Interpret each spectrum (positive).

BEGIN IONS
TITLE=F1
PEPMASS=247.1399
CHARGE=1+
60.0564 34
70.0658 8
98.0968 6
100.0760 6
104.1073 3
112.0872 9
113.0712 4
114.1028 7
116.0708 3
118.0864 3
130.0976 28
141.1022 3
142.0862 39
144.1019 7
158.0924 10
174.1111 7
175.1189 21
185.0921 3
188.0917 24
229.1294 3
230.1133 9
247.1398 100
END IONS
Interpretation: Ion C9H19N4O4+, likely [M+H]+ of C9H18N4O4; structure open. Likely class: Carboxylic acids and derivatives. Estimated probability 0.93. Retention time: 0.9 min.
Candidates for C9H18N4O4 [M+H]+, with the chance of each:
- Octopine, CC(NC(CCCNC(=N)N)C(=O)O)C(=O)O (27%)
- not listed (73%)
Peak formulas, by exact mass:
- 70.0658 C4H8N+
- 98.0968 C6H12N+
- 100.0760 C5H10NO+
- 104.1073 C5H14NO+
- 112.0872 C5H10N3+
- 113.0712 C5H9N2O+
- 114.1028 C5H12N3+
- 116.0708 C5H10NO2+
- 118.0864 C5H12NO2+
- 130.0976 C5H12N3O+
- 141.1022 C7H13N2O+
- 142.0862 C7H12NO2+
- 144.1019 C7H14NO2+
- 158.0924 C6H12N3O2+
- 175.1189 C6H15N4O2+
- 185.0921 C8H13N2O3+
- 188.0917 C8H14NO4+
- 229.1294 C9H17N4O3+
- 230.1133 C9H16N3O4+
- 247.1398 C9H19N4O4+ precursor

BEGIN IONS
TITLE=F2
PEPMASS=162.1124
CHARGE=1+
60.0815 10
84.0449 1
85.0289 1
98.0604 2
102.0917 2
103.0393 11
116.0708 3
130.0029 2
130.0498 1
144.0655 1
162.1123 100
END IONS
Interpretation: Composition C7H16NO3+; not identified further. Estimated probability 1.00. Retention time: 0.9 min.
Peak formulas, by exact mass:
- 60.0815 C3H10N+
- 84.0449 C4H6NO+
- 85.0289 C4H5O2+
- 98.0604 C5H8NO+
- 102.0917 C5H12NO+
- 103.0393 C4H7O3+
- 116.0708 C5H10NO2+
- 162.1123 C7H16NO3+ precursor

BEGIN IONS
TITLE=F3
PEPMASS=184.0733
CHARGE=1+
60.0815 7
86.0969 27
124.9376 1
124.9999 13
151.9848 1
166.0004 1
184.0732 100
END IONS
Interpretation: Composition C5H15NO4P+; not identified further. Estimated probability 1.00. Retention time: 0.9 min.
Peak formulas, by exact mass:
- 60.0815 C3H10N+
- 86.0969 C5H12N+
- 124.9999 C2H6O4P+
- 184.0732 C5H15NO4P+ precursor

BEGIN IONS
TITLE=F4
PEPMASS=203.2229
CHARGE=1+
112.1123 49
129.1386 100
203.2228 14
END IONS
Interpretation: Composition C10H27N4+; not identified further. Likely class: Organonitrogen compounds. Estimated probability 1.00. Retention time: 1.0 min.
Peak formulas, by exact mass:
- 129.1386 C7H17N2+
- 203.2228 C10H27N4+ precursor

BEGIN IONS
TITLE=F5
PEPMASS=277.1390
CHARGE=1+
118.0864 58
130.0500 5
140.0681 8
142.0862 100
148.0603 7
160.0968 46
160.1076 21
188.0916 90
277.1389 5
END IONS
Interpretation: Composition C11H21N2O6+; not identified further. Likely class: Carboxylic acids and derivatives. Estimated probability 0.98. Retention time: 1.0 min.
Peak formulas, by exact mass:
- 118.0864 C5H12NO2+
- 130.0500 C5H8NO3+
- 142.0862 C7H12NO2+
- 148.0603 C5H10NO4+
- 160.0968 C7H14NO3+
- 188.0916 C8H14NO4+
- 277.1389 C11H21N2O6+ precursor

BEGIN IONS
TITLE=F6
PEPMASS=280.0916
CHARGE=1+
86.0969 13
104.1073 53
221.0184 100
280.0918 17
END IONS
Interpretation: Glycero-3-phosphocholine, C[N+](C)(C)CCOP(=O)([O-])OCC(O)CO; C8H20NO6P, [M+Na]+. No standard was run. Likely class: Glycerophospholipids. Estimated probability 0.98. Retention time: 1.1 min.
Candidates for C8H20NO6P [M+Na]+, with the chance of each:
- Glycero-3-phosphocholine, C[N+](C)(C)CCOP(=O)([O-])OCC(O)CO (98%)
- not listed (2%)
Peak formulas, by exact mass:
- 86.0969 C5H12N+
- 104.1073 C5H14NO+ choline
- 221.0184 C5H11NaO6P+
- 280.0918 C8H20NNaO6P+ precursor

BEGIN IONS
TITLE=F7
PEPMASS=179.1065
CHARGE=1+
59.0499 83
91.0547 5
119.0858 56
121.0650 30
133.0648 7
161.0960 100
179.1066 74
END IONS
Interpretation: Ion C11H15O2+, likely [M+H]+ of C11H14O2; structure open. Likely class: Organooxygen compounds. Estimated probability 0.96. Retention time: 1.1 min.
Candidates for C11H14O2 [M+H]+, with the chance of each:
- 1-[4-(2-hydroxypropan-2-yl)phenyl]ethanone, CC(=O)c1ccc(C(C)(C)O)cc1 (31%)
- 1-[3-(2-hydroxypropan-2-yl)phenyl]ethanone, CC(=O)c1cccc(C(C)(C)O)c1 (8%)
- not listed (61%)
Peak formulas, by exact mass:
- 59.0499 C3H7O+
- 91.0547 C7H7+
- 119.0858 C9H11+
- 121.0650 C8H9O+
- 133.0648 C9H9O+
- 161.0960 C11H13O+
- 179.1066 C11H15O2+ precursor

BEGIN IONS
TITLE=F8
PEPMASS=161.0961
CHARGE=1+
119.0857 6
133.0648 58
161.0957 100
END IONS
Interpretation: Composition C11H13O+; not identified further. Estimated probability 1.00. Co-elutes with F7, which gives this ion as a fragment: possibly formed in the source. Retention time: 1.2 min.
Peak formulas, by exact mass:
- 119.0857 C9H11+
- 133.0648 C9H9O+
- 161.0957 C11H13O+ precursor

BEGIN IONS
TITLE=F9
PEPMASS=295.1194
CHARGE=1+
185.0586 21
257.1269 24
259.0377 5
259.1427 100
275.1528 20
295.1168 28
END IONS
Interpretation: No confident match or formula. Retention time: 1.2 min.

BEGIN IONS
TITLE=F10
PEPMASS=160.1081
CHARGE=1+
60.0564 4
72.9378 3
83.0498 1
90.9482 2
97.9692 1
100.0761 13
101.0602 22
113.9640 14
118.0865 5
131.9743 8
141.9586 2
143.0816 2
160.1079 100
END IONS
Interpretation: Ion C6H14N3O2+, likely [M+H]+ of C6H13N3O2; structure open. Estimated probability 0.93. Retention time: 1.2 min.
Candidates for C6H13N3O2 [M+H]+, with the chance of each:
- delta-guanidinovaleric acid, N=C(N)NCCCCC(=O)O (49%)
- not listed (51%)
Peak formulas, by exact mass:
- 83.0498 C5H7O+
- 100.0761 C5H10NO+
- 101.0602 C5H9O2+
- 118.0865 C5H12NO2+
- 143.0816 C6H11N2O2+
- 160.1079 C6H14N3O2+ precursor

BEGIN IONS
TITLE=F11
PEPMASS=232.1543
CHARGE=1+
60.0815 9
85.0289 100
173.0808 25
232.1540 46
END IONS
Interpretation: Lipid: CAR 4:0 (C11H21NO4, [M+H]+). Retention time: 1.4 min.
Peak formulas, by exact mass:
- 60.0815 C3H10N+
- 85.0289 C4H5O2+
- 173.0808 C8H13O4+
- 232.1540 C11H22NO4+ precursor

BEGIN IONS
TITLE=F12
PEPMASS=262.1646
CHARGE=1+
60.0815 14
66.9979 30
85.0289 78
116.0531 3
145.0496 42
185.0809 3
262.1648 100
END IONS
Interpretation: [M+H]+ of CAR 5:0;O, C12H23NO5 (rule-based lipid annotation). The places of the oxygens and of any double bond are not determined. Retention time: 1.4 min.
Peak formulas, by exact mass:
- 60.0815 C3H10N+
- 85.0289 C4H5O2+
- 145.0496 C6H9O4+
- 185.0809 C9H13O4+
- 262.1648 C12H24NO5+ precursor

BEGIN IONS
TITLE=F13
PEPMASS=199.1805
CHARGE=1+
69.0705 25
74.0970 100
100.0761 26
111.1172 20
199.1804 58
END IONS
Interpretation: Ion C11H23N2O+, likely [M+H]+ of C11H22N2O; structure open. Estimated probability 0.70. Retention time: 1.4 min.
Candidates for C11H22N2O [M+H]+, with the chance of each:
- N-(2,2,6,6-tetramethylpiperidin-4-yl)acetamide, CC(=O)NC1CC(C)(C)NC(C)(C)C1 (7%)
- 3-cyclohexyl-1,1-diethylurea, CCN(CC)C(=O)NC1CCCCC1 (5%)
- not listed (88%)
Peak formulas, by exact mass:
- 69.0705 C5H9+
- 74.0970 C4H12N+
- 100.0761 C5H10NO+
- 111.1172 C8H15+
- 199.1804 C11H23N2O+ precursor

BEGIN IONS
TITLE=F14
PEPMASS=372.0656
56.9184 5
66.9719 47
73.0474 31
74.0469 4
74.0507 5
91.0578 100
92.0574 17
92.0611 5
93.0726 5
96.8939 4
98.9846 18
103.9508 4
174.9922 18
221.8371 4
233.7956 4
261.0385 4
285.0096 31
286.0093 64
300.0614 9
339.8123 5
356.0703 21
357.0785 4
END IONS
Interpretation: No confident match or formula. Retention time: 1.5 min.

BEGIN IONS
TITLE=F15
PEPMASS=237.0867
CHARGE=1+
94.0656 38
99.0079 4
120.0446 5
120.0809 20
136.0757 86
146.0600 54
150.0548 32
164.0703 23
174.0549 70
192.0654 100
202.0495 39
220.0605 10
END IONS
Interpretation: Neutral formula C11H12N2O4 ([M+H]+); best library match Formylkynurenine, SMILES NC(CC(=O)c1ccccc1NC=O)C(=O)O. Class: Organooxygen compounds. Retention time: 1.6 min.
Peak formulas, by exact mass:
- 94.0656 C6H8N+
- 99.0079 C4H3O3+
- 120.0446 C7H6NO+
- 136.0757 C8H10NO+
- 146.0600 C9H8NO+
- 150.0548 C8H8NO2+
- 164.0703 C9H10NO2+
- 174.0549 C10H8NO2+
- 192.0654 C10H10NO3+
- 202.0495 C11H8NO3+
- 220.0605 C11H10NO4+

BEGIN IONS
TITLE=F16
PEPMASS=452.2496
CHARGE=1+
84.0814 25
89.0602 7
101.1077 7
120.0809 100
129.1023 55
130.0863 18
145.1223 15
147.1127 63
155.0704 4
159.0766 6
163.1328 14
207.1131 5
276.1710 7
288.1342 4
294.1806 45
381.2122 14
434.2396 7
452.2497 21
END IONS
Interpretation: Ion C21H34N5O6+, likely [M+H]+ of C21H33N5O6; structure open. Likely class: Polypeptides. Estimated probability 0.95. Retention time: 1.6 min.
Candidates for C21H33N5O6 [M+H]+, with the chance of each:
- CC(N)C(=O)NC(CO)C(=O)NC(Cc1ccccc1)C(=O)NC(CCCCN)C(=O)O (in silico) (22%)
- not listed (78%)
Peak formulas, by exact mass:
- 84.0814 C5H10N+
- 101.1077 C5H13N2+
- 120.0809 C8H10N+
- 129.1023 C6H13N2O+
- 130.0863 C6H12NO2+
- 145.1223 C8H17O2+
- 147.1127 C6H15N2O2+
- 155.0704 C8H11O3+
- 159.0766 C6H11N2O3+
- 163.1328 C8H19O3+
- 207.1131 C11H15N2O2+
- 276.1710 C15H22N3O2+
- 288.1342 C15H18N3O3+
- 452.2497 C21H34N5O6+ precursor

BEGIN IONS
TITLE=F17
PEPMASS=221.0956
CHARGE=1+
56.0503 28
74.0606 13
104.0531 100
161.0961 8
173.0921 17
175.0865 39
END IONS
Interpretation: Ion C8H17N2O3S+, likely [M+H]+ of C8H16N2O3S; structure open. Likely class: Carboxylic acids and derivatives. Estimated probability 0.96. Retention time: 1.6 min.
Peak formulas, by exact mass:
- 56.0503 C3H6N+
- 74.0606 C3H8NO+
- 104.0531 C4H10NS+
- 173.0921 C7H13N2O3+

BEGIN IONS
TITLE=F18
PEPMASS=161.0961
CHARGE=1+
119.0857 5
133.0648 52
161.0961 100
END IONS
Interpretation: Composition C11H13O+; not identified further. Estimated probability 1.00. Retention time: 1.7 min.
Peak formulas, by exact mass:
- 119.0857 C9H11+
- 133.0648 C9H9O+
- 161.0961 C11H13O+ precursor

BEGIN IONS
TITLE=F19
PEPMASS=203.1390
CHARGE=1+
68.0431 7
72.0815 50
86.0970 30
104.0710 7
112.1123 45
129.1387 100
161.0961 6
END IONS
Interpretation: Composition C9H19N2O3+; not identified further. Likely class: Carboxylic acids and derivatives. Estimated probability 1.00. Retention time: 1.8 min.
Peak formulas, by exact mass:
- 72.0815 C4H10N+
- 86.0970 C5H12N+
- 104.0710 C4H10NO2+
- 112.1123 C7H14N+
- 129.1387 C7H17N2+

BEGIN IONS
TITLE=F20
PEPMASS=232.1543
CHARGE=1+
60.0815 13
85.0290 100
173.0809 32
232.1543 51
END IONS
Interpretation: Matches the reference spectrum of CAR 4:0: C11H22NO4, ion [M]+. Belongs to acylcarnitine. Retention time: 1.9 min.
Peak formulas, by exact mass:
- 60.0815 C3H10N+
- 85.0290 C4H5O2+
- 173.0809 C8H13O4+
- 232.1543 C11H22NO4+ precursor

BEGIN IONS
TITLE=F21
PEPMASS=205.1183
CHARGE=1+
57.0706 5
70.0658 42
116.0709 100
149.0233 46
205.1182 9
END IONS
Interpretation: Ion C8H17N2O4+, likely [M+H]+ of C8H16N2O4; structure open. Likely class: Carboxylic acids and derivatives. Estimated probability 0.94. Retention time: 2.0 min.
Peak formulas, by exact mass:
- 57.0706 C4H9+
- 70.0658 C4H8N+
- 116.0709 C5H10NO2+
- 205.1182 C8H17N2O4+ precursor

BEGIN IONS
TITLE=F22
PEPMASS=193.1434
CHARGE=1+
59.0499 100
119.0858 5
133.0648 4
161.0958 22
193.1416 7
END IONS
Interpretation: Ion C9H21O4+, likely [M+H]+ of C9H20O4; structure open. Likely class: Organooxygen compounds. Estimated probability 0.96. Retention time: 2.3 min.
Candidates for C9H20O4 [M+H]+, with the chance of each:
- 2-[2-(2-hydroxypropoxy)propoxy]propan-1-ol, CC(O)COC(C)COC(C)CO (22%)
- 3-[3-(3-hydroxypropoxy)propoxy]propan-1-ol, OCCCOCCCOCCCO (8%)
- 1-[2-(2-hydroxypropoxy)propoxy]propan-2-ol, CC(O)COCC(C)OCC(C)O (3%)
- not listed (67%)
Peak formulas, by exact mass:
- 59.0499 C3H7O+

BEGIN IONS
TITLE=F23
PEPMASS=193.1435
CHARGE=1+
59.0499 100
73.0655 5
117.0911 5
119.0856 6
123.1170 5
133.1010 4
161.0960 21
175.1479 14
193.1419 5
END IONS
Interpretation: Ion C9H21O4+, likely [M+H]+ of C9H20O4; structure open. Likely class: Organooxygen compounds. Estimated probability 0.95. Retention time: 3.1 min.
Candidates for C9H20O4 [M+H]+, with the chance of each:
- 2-[2-(2-hydroxypropoxy)propoxy]propan-1-ol, CC(O)COC(C)COC(C)CO (22%)
- 3-[3-(3-hydroxypropoxy)propoxy]propan-1-ol, OCCCOCCCOCCCO (8%)
- 1-[2-(2-hydroxypropoxy)propoxy]propan-2-ol, CC(O)COCC(C)OCC(C)O (3%)
- not listed (67%)
Peak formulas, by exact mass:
- 59.0499 C3H7O+
- 73.0655 C4H9O+
- 117.0911 C6H13O2+
- 193.1419 C9H21O4+ precursor

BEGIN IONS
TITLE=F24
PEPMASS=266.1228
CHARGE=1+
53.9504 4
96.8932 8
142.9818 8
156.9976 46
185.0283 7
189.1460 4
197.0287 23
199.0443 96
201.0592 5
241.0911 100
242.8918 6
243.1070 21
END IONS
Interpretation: No confident match or formula. Retention time: 3.1 min.

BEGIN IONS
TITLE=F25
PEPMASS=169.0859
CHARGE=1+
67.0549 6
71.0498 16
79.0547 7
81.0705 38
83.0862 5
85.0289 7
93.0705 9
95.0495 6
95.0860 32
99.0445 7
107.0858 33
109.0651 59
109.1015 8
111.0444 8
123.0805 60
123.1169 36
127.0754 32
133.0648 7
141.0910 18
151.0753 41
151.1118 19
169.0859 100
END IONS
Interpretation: Composition C9H13O3+; not identified further. Estimated probability 1.00. Retention time: 4.8 min.
Candidates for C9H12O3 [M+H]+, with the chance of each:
- 3-methyl-2-(3-oxobutyl)-2H-furan-5-one, CC(=O)CCC1OC(=O)C=C1C (18%)
- Epoxyoxophorone, CC1(C)CC(=O)C2OC2(C)C1=O (4%)
- 2-(3-oxobutyl)cyclopentane-1,3-dione, CC(=O)CCC1C(=O)CCC1=O (3%)
- CC(=O)CCC1=C(C)COC1=O (in silico) (3%)
- not listed (72%)
Peak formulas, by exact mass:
- 67.0549 C5H7+
- 71.0498 C4H7O+
- 79.0547 C6H7+
- 81.0705 C6H9+
- 83.0862 C6H11+
- 85.0289 C4H5O2+
- 93.0705 C7H9+
- 95.0495 C6H7O+
- 95.0860 C7H11+
- 99.0445 C5H7O2+
- 107.0858 C8H11+
- 109.0651 C7H9O+
- 111.0444 C6H7O2+
- 123.0805 C8H11O+
- 127.0754 C7H11O2+
- 133.0648 C9H9O+
- 141.0910 C8H13O2+
- 151.0753 C9H11O2+
- 169.0859 C9H13O3+ precursor

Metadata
Source given for the study: Bathymodiolus antarcticus|1684310
Acquired on: Q Exactive
Preparation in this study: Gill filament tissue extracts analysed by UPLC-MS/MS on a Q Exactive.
Material: gill filament
Project: MetaboLights MTBLS746 - GNPS Spatial metabolomics of in situ, host-microbe interactions (UPLC-MS/MS assay)
Keywords: GNPS Metabolomics MetaboLights
Accession: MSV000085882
